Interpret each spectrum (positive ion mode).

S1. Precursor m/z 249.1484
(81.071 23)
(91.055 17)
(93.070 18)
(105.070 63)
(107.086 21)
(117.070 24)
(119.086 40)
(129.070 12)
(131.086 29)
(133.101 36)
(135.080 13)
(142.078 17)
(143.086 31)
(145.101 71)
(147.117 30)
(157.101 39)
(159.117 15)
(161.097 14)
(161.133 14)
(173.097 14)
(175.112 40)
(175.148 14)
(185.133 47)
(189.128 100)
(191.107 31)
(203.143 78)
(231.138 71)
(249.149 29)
Composition C15H21O3+; not identified further. Confidence 1.00. Collision energy 27.5.
Peak assignments: 81.071 C6H9+ (loss of C9H12O3) | 91.055 C7H7+ (loss of C8H14O3) | 93.070 C7H9+ (loss of C8H12O3) | 105.070 C8H9+ (loss of C7H12O3) | 107.086 C8H11+ (loss of C7H10O3) | 117.070 C9H9+ (loss of C6H12O3) | 119.086 C9H11+ (loss of C6H10O3) | 129.070 C10H9+ (loss of C5H12O3) | 131.086 C10H11+ (loss of C5H10O3) | 133.101 C10H13+ (loss of C5H8O3) | 135.080 C9H11O+ (loss of C6H10O2) | 142.078 C11H10+• | 143.086 C11H11+ (loss of C4H10O3) | 145.101 C11H13+ (loss of C4H8O3) | 147.117 C11H15+ (loss of C4H6O3) | 157.101 C12H13+ (loss of C3H8O3) | 159.117 C12H15+ (loss of C3H6O3) | 161.097 C11H13O+ (loss of C4H8O2) | 161.133 C12H17+ (loss of C3H4O3) | 173.097 C12H13O+ (loss of C3H8O2) | 175.112 C12H15O+ (loss of C3H6O2) | 175.148 C13H19+ (loss of C2H2O3) | 185.133 C14H17+ (loss of CH2O2 + H2O) | 189.128 C13H17O+ (loss of C2H4O2) | 191.107 C12H15O2+ (loss of C3H6O) | 203.143 C14H19O+ (loss of CH2O2) | 231.138 C15H19O2+ (loss of H2O) | 249.149 C15H21O3+ (precursor)

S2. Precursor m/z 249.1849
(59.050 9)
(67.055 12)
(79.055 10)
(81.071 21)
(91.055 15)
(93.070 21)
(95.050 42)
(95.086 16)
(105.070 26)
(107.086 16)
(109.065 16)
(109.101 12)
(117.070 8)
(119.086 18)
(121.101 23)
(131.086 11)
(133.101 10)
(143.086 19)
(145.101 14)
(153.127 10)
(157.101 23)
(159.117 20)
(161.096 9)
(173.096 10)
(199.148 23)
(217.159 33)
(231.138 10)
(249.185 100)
Composition C16H25O2+; not identified further. Confidence 1.00. Collision energy 27.5.
Peak assignments: 59.050 C3H7O+ (loss of C13H18O) | 67.055 C5H7+ (loss of C11H18O2) | 79.055 C6H7+ (loss of C10H18O2) | 81.071 C6H9+ (loss of C10H16O2) | 91.055 C7H7+ (loss of C9H18O2) | 93.070 C7H9+ (loss of C9H16O2) | 95.050 C6H7O+ (loss of C10H18O) | 95.086 C7H11+ (loss of C9H14O2) | 105.070 C8H9+ (loss of C8H16O2) | 107.086 C8H11+ (loss of C8H14O2) | 109.065 C7H9O+ (loss of C9H16O) | 109.101 C8H13+ (loss of C8H12O2) | 117.070 C9H9+ (loss of C7H16O2) | 119.086 C9H11+ (loss of C7H14O2) | 121.101 C9H13+ (loss of C7H12O2) | 131.086 C10H11+ (loss of C6H14O2) | 133.101 C10H13+ (loss of C6H12O2) | 145.101 C11H13+ (loss of C5H12O2) | 153.127 C10H17O+ (loss of C6H8O) | 159.117 C12H15+ (loss of C4H10O2) | 161.096 C11H13O+ (loss of C5H12O) | 199.148 C15H19+ (loss of CH6O2) | 217.159 C15H21O+ (loss of CH4O) | 249.185 C16H25O2+ (precursor)

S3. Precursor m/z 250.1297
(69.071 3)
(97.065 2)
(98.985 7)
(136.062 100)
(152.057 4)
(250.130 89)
Likely formula C11H15N5O2 ([M+H]+, ion C11H16N5O2+). Confidence 0.97. Collision energy 27.5.
Peak assignments: 136.062 C5H6N5+ (loss of C6H10O2) | 250.130 C11H16N5O2+ (precursor)

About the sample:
Organism listed for the study: Liriodendron chinense
MS platform: Q Exactive
Dataset: Reference metabolome of Liriodendron chinense, several tissues, redundant spectra removed
